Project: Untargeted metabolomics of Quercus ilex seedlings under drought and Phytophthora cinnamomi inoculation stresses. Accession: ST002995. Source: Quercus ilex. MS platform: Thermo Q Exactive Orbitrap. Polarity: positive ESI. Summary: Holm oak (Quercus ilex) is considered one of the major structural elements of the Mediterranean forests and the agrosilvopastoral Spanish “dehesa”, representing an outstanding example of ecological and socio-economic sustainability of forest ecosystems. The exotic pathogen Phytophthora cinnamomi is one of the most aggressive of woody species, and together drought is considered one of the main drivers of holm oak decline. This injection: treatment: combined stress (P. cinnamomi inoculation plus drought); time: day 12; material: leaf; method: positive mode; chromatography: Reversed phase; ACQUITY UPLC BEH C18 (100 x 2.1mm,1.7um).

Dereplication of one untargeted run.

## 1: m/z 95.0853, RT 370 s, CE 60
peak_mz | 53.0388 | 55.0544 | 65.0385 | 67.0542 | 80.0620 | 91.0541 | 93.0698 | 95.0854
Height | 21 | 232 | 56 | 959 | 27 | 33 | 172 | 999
assignment | - | C4H7+ (loss of C3H4) | C5H5+ (loss of C2H6) | C5H7+ (loss of C2H4) | - | - | - | C7H11+ precursor
-> The ion is C7H11+.

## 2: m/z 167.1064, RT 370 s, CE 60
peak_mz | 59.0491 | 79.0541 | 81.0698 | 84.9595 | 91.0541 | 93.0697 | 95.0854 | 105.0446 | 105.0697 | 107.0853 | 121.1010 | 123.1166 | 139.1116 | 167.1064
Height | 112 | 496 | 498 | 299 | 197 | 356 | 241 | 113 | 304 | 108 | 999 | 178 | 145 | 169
assignment | C3H7O+ (loss of C7H8O) | C6H7+ (loss of C4H8O2) | C6H9+ (loss of C4H6O2) | - | C7H7+ (loss of C3H8O2) | C7H9+ (loss of C3H6O2) | C7H11+ (loss of C3H4O2) | - | C8H9+ (loss of C2H6O2) | C8H11+ (loss of C2H4O2) | C9H13+ (loss of CH2O2) | C9H15+ (loss of CO2) | C9H15O+ (loss of CO) | C10H15O2+ precursor
-> C10H15O2+; most likely C10H14O2 as [M+H]+. No structure assigned.

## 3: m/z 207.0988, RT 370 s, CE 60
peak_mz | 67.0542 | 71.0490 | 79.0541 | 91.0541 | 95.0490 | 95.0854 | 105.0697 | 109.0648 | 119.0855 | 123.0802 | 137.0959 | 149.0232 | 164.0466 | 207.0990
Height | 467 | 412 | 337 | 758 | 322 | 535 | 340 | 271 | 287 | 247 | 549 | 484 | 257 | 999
assignment | C5H7+ (loss of C5H9NaO3) | C4H7O+ (loss of C6H9NaO2) | C6H7+ (loss of C4H9NaO3) | C7H7+ (loss of C3H9NaO3) | C6H7O+ (loss of C4H9NaO2) | C7H11+ (loss of C3H5NaO3) | C8H9+ (loss of C2H7NaO3) | C7H9O+ (loss of C3H7NaO2) | C9H11+ (loss of CH5NaO3) | C8H11O+ (loss of C2H5NaO2) | C9H13O+ (loss of CH3NaO2) | - | - | C10H16NaO3+ precursor
-> The ion is C10H16NaO3+. This ion alone may not settle the call.

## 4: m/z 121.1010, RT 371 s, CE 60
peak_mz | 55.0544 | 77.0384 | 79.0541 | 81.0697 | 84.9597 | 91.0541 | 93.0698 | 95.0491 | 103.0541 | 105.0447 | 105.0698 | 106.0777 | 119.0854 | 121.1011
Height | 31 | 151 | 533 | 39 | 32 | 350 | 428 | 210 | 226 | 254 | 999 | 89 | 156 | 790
assignment | - | C6H5+ (loss of C3H8) | C6H7+ (loss of C3H6) | - | - | C7H7+ (loss of C2H6) | C7H9+ (loss of C2H4) | - | - | - | C8H9+ (loss of CH4) | - | - | C9H13+ precursor
-> The ion is C9H13+. Co-elutes with 2, which gives this ion as a fragment: possibly formed in the source.

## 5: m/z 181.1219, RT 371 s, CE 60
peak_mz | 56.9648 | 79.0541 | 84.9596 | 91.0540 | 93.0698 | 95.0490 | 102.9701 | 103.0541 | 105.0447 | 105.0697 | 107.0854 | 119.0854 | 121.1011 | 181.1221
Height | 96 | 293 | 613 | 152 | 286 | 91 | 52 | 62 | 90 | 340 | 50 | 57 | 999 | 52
assignment | - | C6H7+ (loss of C5H10O2) | - | C7H7+ (loss of C4H10O2) | C7H9+ (loss of C4H8O2) | C6H7O+ (loss of C5H10O) | - | C8H7+ (loss of C3H10O2) | - | C8H9+ (loss of C3H8O2) | C8H11+ (loss of C3H6O2) | C9H11+ (loss of C2H6O2) | C9H13+ (loss of C2H4O2) | C11H17O2+ precursor
-> The ion is C11H17O2+.

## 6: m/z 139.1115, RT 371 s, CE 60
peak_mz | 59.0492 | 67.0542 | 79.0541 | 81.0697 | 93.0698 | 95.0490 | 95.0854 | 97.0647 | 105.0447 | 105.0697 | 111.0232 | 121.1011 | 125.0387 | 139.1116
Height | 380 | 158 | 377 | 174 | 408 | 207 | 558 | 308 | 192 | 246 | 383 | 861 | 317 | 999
assignment | C3H7O+ (loss of C6H8) | C5H7+ (loss of C4H8O) | C6H7+ (loss of C3H8O) | C6H9+ (loss of C3H6O) | C7H9+ (loss of C2H6O) | C6H7O+ (loss of C3H8) | C7H11+ (loss of C2H4O) | C6H9O+ (loss of C3H6) | - | C8H9+ (loss of CH6O) | - | C9H13+ (loss of H2O) | - | C9H15O+ precursor
-> The ion is C9H15O+.

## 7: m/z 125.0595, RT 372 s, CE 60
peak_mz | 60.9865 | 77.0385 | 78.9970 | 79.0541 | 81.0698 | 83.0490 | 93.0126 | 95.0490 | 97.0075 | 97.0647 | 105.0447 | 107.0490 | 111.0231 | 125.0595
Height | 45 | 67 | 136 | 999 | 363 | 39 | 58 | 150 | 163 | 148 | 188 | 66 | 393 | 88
assignment | - | C6H5+ (loss of CH4O2) | - | C6H7+ (loss of CH2O2) | C6H9+ (loss of CO2) | - | - | C6H7O+ (loss of CH2O) | - | C6H9O+ (loss of CO) | - | C7H7O+ (loss of H2O) | - | C7H9O2+ precursor
-> The ion is C7H9O2+.

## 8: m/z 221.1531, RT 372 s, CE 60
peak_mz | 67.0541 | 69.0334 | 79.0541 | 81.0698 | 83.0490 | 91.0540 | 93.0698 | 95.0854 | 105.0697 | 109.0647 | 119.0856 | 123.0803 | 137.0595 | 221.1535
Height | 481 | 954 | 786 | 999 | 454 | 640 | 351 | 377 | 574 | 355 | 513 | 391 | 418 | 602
assignment | C5H7+ (loss of C9H14O2) | C4H5O+ (loss of C10H16O) | C6H7+ (loss of C8H14O2) | C6H9+ (loss of C8H12O2) | C5H7O+ (loss of C9H14O) | C7H7+ (loss of C7H14O2) | C7H9+ (loss of C7H12O2) | C7H11+ (loss of C7H10O2) | C8H9+ (loss of C6H12O2) | C7H9O+ (loss of C7H12O) | C9H11+ (loss of C5H10O2) | C8H11O+ (loss of C6H10O) | C8H9O2+ (loss of C6H12) | C14H21O2+ precursor
-> The ion is C14H21O2+.

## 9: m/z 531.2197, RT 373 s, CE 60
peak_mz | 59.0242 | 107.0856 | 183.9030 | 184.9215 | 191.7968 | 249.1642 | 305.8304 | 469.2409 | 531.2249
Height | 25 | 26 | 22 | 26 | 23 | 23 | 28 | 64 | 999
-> Unassigned.

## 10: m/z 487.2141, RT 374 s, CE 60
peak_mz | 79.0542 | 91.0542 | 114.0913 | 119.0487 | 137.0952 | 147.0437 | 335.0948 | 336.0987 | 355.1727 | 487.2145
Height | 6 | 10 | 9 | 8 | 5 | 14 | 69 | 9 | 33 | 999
assignment | C6H7+ | C7H7+ | - | C8H7O+ | C9H13O+ | C9H7O2+ | C11H20NaO10+ (loss of C10H16O) | - | C16H28NaO7+ (loss of C5H8O4) | C21H36NaO11+ precursor
-> C21H36NaO11+; most likely C21H36O11 as [M+Na]+. No structure assigned.

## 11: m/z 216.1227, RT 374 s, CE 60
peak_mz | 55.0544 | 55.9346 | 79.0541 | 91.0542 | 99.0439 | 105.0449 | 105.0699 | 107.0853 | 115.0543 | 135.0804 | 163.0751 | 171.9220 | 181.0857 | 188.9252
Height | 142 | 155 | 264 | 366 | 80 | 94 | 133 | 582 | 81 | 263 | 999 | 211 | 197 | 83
assignment | C4H7+ (loss of C6H11NO4) | - | C6H7+ (loss of C4H11NO4) | C7H7+ (loss of C3H11NO4) | C5H7O2+ (loss of C5H11NO2) | - | C8H9+ (loss of C2H9NO4) | C8H11+ (loss of C2H7NO4) | C9H7+ (loss of CH11NO4) | C9H11O+ (loss of CH7NO3) | C10H11O2+ (loss of 2 H2O + NH3) | - | C10H13O3+ (loss of H2O + NH3) | -
-> C10H18NO4+; most likely C10H14O4 as [M+NH4]+. No structure assigned.

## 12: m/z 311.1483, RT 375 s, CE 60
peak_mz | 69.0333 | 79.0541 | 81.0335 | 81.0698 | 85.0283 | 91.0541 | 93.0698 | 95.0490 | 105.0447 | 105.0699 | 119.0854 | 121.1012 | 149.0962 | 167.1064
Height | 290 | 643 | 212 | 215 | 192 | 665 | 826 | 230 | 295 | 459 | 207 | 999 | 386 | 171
assignment | C4H5O+ | C6H7+ | C5H5O+ | C6H9+ | C4H5O2+ | C7H7+ | C7H9+ | C6H7O+ | - | C8H9+ | C9H11+ (loss of C7H12O6) | C9H13+ (loss of C7H10O6) | C10H13O+ (loss of C6H10O5) | C10H15O2+ (loss of C6H8O4)
-> The ion is C16H23O6+.

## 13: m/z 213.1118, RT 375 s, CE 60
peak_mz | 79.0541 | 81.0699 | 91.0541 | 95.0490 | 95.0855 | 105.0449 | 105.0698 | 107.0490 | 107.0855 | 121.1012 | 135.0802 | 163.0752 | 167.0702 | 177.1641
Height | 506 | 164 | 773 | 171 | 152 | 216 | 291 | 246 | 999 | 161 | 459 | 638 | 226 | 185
assignment | C6H7+ (loss of C5H10O4) | C6H9+ (loss of C5H8O4) | C7H7+ (loss of C4H10O4) | C6H7O+ (loss of C5H10O3) | C7H11+ (loss of C4H6O4) | - | C8H9+ (loss of C3H8O4) | C7H7O+ (loss of C4H10O3) | C8H11+ (loss of C3H6O4) | C9H13+ (loss of C2H4O4) | C9H11O+ (loss of C2H6O3) | C10H11O2+ (loss of CH6O2) | C9H11O3+ (loss of C2H6O) | -
-> C11H17O4+; most likely C11H16O4 as [M+H]+. No structure assigned.

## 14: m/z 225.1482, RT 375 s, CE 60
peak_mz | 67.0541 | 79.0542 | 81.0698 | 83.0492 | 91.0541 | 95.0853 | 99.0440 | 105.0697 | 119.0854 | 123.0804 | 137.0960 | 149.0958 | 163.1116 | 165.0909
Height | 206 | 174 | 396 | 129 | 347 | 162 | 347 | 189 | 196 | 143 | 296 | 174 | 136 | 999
assignment | C5H7+ (loss of C8H14O3) | C6H7+ (loss of C7H14O3) | C6H9+ (loss of C7H12O3) | C5H7O+ (loss of C8H14O2) | C7H7+ (loss of C6H14O3) | C7H11+ (loss of C6H10O3) | C5H7O2+ (loss of C8H14O) | C8H9+ (loss of C5H12O3) | C9H11+ (loss of C4H10O3) | C8H11O+ (loss of C5H10O2) | C9H13O+ (loss of C4H8O2) | C10H13O+ (loss of C3H8O2) | C11H15O+ (loss of C2H6O2) | C10H13O2+ (loss of C3H8O)
-> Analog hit: Walleminone | C=C1CC(O)C(O)C(C)C(=O)CC2C1CC2(C)C | [M+H]+ | delta -28.0313 | -C2H4. Likely C13H20O3, observed as [M+H]+. The link is tentative.

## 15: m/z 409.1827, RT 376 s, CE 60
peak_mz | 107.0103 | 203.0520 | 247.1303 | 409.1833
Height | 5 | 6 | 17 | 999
assignment | C4H4NaO2+ | C6H12NaO6+ | C13H20NaO3+ (loss of C6H10O5) | C19H30NaO8+ precursor
-> The ion is C19H30NaO8+.
Ranked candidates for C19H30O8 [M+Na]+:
  CC(=O)C=C(O)C1=C(C)CC(OC2OC(CO)C(O)C(O)C2O)CC1(C)C: 7%
  CC1=C(O)C(=O)CC(C)(C)C1C=CC(C)OC1OC(CO)C(O)C(O)C1O: 4%
  other: 89%

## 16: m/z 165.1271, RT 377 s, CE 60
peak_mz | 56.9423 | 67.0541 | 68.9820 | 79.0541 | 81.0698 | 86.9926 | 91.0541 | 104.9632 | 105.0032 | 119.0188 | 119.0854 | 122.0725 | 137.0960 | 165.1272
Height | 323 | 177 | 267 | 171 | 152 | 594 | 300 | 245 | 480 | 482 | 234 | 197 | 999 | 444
assignment | - | C5H7+ (loss of C6H10O) | - | C6H7+ (loss of C5H10O) | C6H9+ (loss of C5H8O) | - | C7H7+ (loss of C4H10O) | - | - | - | C9H11+ (loss of C2H6O) | C8H10O+• | C9H13O+ (loss of C2H4) | C11H17O+ precursor
-> The ion is C11H17O+. Possibly formed in the source.

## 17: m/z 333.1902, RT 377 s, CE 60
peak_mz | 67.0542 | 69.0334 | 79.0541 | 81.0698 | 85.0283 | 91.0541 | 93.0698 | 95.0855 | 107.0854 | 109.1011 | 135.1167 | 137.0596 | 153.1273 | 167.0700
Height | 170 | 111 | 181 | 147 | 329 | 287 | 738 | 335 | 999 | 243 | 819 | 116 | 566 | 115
assignment | C5H7+ | C4H5O+ | C6H7+ | C6H9+ | C4H5O2+ | C7H7+ | C7H9+ | C7H11+ | C8H11+ | C8H13+ | C10H15+ (loss of C6H14O7) | C8H9O2+ (loss of C8H20O5) | C10H17O+ (loss of C6H12O6) | C9H11O3+ (loss of C7H18O4)
-> C16H29O7+; most likely C16H28O7 as [M+H]+. No structure assigned.

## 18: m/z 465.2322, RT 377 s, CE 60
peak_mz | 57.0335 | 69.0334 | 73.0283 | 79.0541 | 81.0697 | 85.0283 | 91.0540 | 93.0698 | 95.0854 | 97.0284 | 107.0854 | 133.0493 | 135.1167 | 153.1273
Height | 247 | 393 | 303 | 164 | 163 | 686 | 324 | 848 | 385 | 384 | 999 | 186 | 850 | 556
assignment | C3H5O+ | C4H5O+ | C3H5O2+ | C6H7+ | C6H9+ | C4H5O2+ | C7H7+ | C7H9+ | C7H11+ | C5H5O2+ | C8H11+ | C5H9O4+ | C10H15+ | C10H17O+
-> C21H37O11+; most likely C21H36O11 as [M+H]+. No structure assigned.

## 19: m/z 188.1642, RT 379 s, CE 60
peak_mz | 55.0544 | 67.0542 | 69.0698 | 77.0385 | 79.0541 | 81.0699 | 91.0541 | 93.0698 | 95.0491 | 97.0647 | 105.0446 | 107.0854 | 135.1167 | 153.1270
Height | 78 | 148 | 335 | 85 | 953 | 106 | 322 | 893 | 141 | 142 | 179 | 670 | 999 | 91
assignment | C4H7+ (loss of C6H15NO2) | C5H7+ (loss of C5H15NO2) | C5H9+ (loss of C5H13NO2) | C6H5+ (loss of C4H17NO2) | C6H7+ (loss of C4H15NO2) | C6H9+ (loss of C4H13NO2) | C7H7+ (loss of C3H15NO2) | C7H9+ (loss of C3H13NO2) | C6H7O+ (loss of C4H15NO) | C6H9O+ (loss of C4H13NO) | - | C8H11+ (loss of C2H11NO2) | C10H15+ (loss of 2 H2O + NH3) | C10H17O+ (loss of H2O + NH3)
-> C10H22NO2+; most likely C10H18O2 as [M+NH4]+. No structure assigned.
Ranked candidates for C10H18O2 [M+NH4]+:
  2-exo-hydroxy-1,8-cineole, CC1(C)OC2(C)CCC1CC2O: 11%
  Sobrerol, CC1=CCC(C(C)(C)O)CC1O: 11%
  other: 78%

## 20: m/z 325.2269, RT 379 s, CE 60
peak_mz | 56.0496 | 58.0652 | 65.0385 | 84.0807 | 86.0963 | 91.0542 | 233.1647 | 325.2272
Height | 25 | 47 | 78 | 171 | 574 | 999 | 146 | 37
assignment | C3H6N+ | C3H8N+ | C5H5+ | C5H10N+ | C5H12N+ | C7H7+ benzyl/tropylium | C14H21N2O+ (loss of C7H8) | C21H29N2O+ precursor
-> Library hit: Denatonium; C21H29N2O; [M]+; N(C(=O)C[N+](CC)(CC)Cc1ccccc1)c1c(C)cccc1C. No standard was run, so an isomer is possible.

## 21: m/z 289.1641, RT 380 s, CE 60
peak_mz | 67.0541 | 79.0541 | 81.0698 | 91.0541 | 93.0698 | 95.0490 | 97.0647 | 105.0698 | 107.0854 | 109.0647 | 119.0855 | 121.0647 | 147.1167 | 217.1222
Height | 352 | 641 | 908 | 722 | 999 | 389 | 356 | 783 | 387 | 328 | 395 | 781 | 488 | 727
assignment | C5H7+ | C6H7+ | C6H9+ | C7H7+ (loss of C7H18O6) | C7H9+ (loss of C7H16O6) | C6H7O+ (loss of C8H18O5) | C6H9O+ (loss of C8H16O5) | C8H9+ (loss of C6H16O6) | C8H11+ (loss of C6H14O6) | C7H9O+ (loss of C7H16O5) | C9H11+ (loss of C5H14O6) | C8H9O+ (loss of C6H16O5) | C11H15+ (loss of C3H10O6) | C14H17O2+ (loss of H8O4)
-> C14H25O6+; most likely C14H24O6 as [M+H]+. No structure assigned.
Ranked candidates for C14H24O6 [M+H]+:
  3,10-dihydroxy-4,9-dimethyldodec-6-enedioic acid, CC(CC=CCC(C)C(O)CC(=O)O)C(O)CC(=O)O: 30%
  other: 70%

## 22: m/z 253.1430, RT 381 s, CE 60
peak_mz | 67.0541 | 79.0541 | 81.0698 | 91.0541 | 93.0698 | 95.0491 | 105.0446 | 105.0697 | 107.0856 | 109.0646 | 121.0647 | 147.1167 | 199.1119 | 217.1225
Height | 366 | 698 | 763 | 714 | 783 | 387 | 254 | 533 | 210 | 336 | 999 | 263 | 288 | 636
assignment | C5H7+ (loss of C9H14O4) | C6H7+ (loss of C8H14O4) | C6H9+ (loss of C8H12O4) | C7H7+ (loss of C7H14O4) | C7H9+ (loss of C7H12O4) | C6H7O+ (loss of C8H14O3) | - | C8H9+ (loss of C6H12O4) | C8H11+ (loss of C6H10O4) | C7H9O+ (loss of C7H12O3) | C8H9O+ (loss of C6H12O3) | C11H15+ (loss of C3H6O4) | C14H15O+ (loss of 3 H2O) | C14H17O2+ (loss of 2 H2O)
-> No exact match. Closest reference: Verrucarol, CC1=CC2OC3CC(O)C(C)(C2(CO)CC1)C31CO1 ([M+H]+ 267.1591), shifted by -14.0157 (-CH2). Formula C14H20O4, [M+H]+. The scaffold is a hypothesis.

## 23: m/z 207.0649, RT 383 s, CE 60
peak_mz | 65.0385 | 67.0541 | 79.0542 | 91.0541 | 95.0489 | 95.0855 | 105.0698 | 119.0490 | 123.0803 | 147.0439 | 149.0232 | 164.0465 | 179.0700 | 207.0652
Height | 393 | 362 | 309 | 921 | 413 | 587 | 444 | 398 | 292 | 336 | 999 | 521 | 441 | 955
assignment | C5H5+ (loss of C6H6O4) | C5H7+ (loss of C6H4O4) | C6H7+ (loss of C5H4O4) | C7H7+ (loss of C4H4O4) | C6H7O+ (loss of C5H4O3) | - | C8H9+ (loss of C3H2O4) | C8H7O+ (loss of C3H4O3) | C8H11O+ (loss of C3O3) | C9H7O2+ (loss of C2H4O2) | C8H5O3+ (loss of C3H6O) | C9H8O3+• | C10H11O3+ (loss of CO) | C11H11O4+ precursor
-> The ion is C11H11O4+.

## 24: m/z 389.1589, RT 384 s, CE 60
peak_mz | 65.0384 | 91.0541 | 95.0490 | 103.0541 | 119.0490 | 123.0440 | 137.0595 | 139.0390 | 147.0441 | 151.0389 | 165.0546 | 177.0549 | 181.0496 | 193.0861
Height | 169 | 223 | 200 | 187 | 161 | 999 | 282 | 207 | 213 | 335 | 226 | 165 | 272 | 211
assignment | C5H5+ | C7H7+ | C6H7O+ | C8H7+ | C8H7O+ | C7H7O2+ | C8H9O2+ | C7H7O3+ | C9H7O2+ | C8H7O3+ | C9H9O3+ | C10H9O3+ | C9H9O4+ | C11H13O3+ (loss of C10H12O4)
-> The ion is C21H25O7+.

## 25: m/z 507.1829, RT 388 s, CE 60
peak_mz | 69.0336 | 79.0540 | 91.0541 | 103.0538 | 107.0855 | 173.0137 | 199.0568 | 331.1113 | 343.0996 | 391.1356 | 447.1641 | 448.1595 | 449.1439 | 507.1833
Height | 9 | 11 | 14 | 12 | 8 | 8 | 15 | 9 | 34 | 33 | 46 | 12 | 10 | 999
assignment | C4H5O+ | C6H7+ | C7H7+ | C8H7+ | C8H11+ | - | C7H12NaO5+ | - | C13H20NaO9+ (loss of C10H12O2) | C18H24NaO8+ (loss of C5H8O3) | C23H27O9+ (loss of H5NaO2) | - | - | C23H32NaO11+ precursor
-> C23H32NaO11+; most likely C23H32O11 as [M+Na]+. No structure assigned.
Ranked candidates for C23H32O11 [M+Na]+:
  C=CCc1ccc(OC2OC(COC(=O)CC(C)(O)CC(=O)OC)C(O)C(O)C2O)c(OC)c1 (in silico): 12%
  other: 88%

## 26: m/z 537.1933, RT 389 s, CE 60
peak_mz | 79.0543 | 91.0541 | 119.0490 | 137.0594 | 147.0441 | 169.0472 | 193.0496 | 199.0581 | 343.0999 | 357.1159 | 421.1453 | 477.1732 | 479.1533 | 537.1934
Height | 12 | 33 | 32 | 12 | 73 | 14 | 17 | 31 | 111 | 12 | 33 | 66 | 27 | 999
assignment | C6H7+ | C7H7+ | C8H7O+ | C8H9O2+ | C9H7O2+ | C6H10NaO4+ | C10H9O4+ | C7H12NaO5+ | C13H20NaO9+ (loss of C11H14O3) | C14H22NaO9+ (loss of C10H12O3) | C19H26NaO9+ (loss of C5H8O3) | C22H30NaO10+ (loss of C2H4O2) | - | C24H34NaO12+ precursor
-> C24H34NaO12+; most likely C24H34O12 as [M+Na]+. No structure assigned.

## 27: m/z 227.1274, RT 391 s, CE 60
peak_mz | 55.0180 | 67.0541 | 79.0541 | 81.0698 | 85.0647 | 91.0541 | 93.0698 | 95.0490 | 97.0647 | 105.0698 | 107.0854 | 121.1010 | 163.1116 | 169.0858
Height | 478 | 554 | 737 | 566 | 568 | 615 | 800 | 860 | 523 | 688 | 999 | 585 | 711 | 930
assignment | C3H3O+ (loss of C9H16O3) | C5H7+ (loss of C7H12O4) | C6H7+ (loss of C6H12O4) | C6H9+ (loss of C6H10O4) | C5H9O+ (loss of C7H10O3) | C7H7+ (loss of C5H12O4) | C7H9+ (loss of C5H10O4) | C6H7O+ (loss of C6H12O3) | C6H9O+ (loss of C6H10O3) | C8H9+ (loss of C4H10O4) | C8H11+ (loss of C4H8O4) | C9H13+ (loss of C3H6O4) | C11H15O+ (loss of CH2O2 + H2O) | C9H13O3+ (loss of C3H6O)
-> C12H19O4+; most likely C12H18O4 as [M+H]+. No structure assigned.

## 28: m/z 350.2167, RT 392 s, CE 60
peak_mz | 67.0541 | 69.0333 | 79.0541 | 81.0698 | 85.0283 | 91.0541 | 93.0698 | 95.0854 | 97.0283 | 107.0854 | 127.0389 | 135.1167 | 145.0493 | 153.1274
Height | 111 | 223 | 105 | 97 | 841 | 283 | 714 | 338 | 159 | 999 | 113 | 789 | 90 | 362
assignment | C5H7+ | C4H5O+ | C6H7+ | C6H9+ | C4H5O2+ | C7H7+ | C7H9+ | C7H11+ | C5H5O2+ | C8H11+ | C6H7O3+ | C10H15+ | C6H9O4+ | C10H17O+ (loss of C6H15NO6)
-> C16H32NO7+; most likely C16H28O7 as [M+NH4]+. No structure assigned.

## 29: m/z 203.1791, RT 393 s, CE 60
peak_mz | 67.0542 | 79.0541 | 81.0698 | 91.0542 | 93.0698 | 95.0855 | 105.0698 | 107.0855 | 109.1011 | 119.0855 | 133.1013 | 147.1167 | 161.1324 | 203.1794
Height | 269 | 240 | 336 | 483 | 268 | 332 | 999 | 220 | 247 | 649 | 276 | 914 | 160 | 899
assignment | C5H7+ (loss of C10H16) | C6H7+ (loss of C9H16) | C6H9+ (loss of C9H14) | C7H7+ (loss of C8H16) | C7H9+ (loss of C8H14) | C7H11+ (loss of C8H12) | C8H9+ (loss of C7H14) | C8H11+ (loss of C7H12) | C8H13+ (loss of C7H10) | C9H11+ (loss of C6H12) | C10H13+ (loss of C5H10) | C11H15+ (loss of C4H8) | C12H17+ (loss of C3H6) | C15H23+ precursor
-> The ion is C15H23+.

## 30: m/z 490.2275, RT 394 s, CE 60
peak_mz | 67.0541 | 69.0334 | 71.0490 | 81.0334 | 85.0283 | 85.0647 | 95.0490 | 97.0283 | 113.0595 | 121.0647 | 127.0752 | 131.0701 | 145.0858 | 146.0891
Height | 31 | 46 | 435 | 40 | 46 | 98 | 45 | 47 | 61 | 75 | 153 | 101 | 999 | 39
assignment | - | C4H5O+ | C4H7O+ | - | C4H5O2+ | C5H9O+ | C6H7O+ | C5H5O2+ | C6H9O2+ | C8H9O+ | C7H11O2+ | C6H11O3+ | C7H13O3+ | -
-> C22H36NO11+; most likely C22H32O11 as [M+NH4]+. No structure assigned. This ion alone may not settle the call.

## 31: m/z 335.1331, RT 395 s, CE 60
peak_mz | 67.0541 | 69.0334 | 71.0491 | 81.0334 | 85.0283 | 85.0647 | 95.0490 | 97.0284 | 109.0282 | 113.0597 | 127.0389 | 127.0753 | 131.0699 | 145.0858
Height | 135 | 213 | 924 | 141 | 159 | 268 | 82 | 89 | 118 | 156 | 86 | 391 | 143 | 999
assignment | C5H7+ | C4H5O+ | C4H7O+ | C5H5O+ | C4H5O2+ | C5H9O+ | C6H7O+ | C5H5O2+ | C6H5O2+ | C6H9O2+ | C6H7O3+ | C7H11O2+ | C6H11O3+ | C7H13O3+ (loss of C7H10O6)
-> The ion is C14H23O9+.

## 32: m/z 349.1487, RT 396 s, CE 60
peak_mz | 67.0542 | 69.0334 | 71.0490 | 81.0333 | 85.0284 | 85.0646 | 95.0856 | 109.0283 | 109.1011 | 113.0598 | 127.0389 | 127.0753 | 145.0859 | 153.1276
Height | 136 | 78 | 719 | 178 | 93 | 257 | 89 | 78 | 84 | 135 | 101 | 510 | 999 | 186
assignment | C5H7+ | C4H5O+ | C4H7O+ | C5H5O+ | C4H5O2+ | C5H9O+ | C7H11+ | C6H5O2+ | C8H13+ | C6H9O2+ | C6H7O3+ | C7H11O2+ | C7H13O3+ | C10H17O+ (loss of C5H8O8)
-> The ion is C15H25O9+.

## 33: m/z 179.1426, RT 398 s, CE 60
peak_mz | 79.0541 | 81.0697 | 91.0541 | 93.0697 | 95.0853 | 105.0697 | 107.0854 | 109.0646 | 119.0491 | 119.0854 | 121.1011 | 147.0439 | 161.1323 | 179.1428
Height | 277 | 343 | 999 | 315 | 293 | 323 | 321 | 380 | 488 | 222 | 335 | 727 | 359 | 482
assignment | C6H7+ (loss of C6H12O) | C6H9+ (loss of C6H10O) | C7H7+ (loss of C5H12O) | C7H9+ (loss of C5H10O) | C7H11+ (loss of C5H8O) | C8H9+ (loss of C4H10O) | C8H11+ (loss of C4H8O) | C7H9O+ (loss of C5H10) | - | C9H11+ (loss of C3H8O) | C9H13+ (loss of C3H6O) | - | C12H17+ (loss of H2O) | C12H19O+ precursor
-> The ion is C12H19O+.
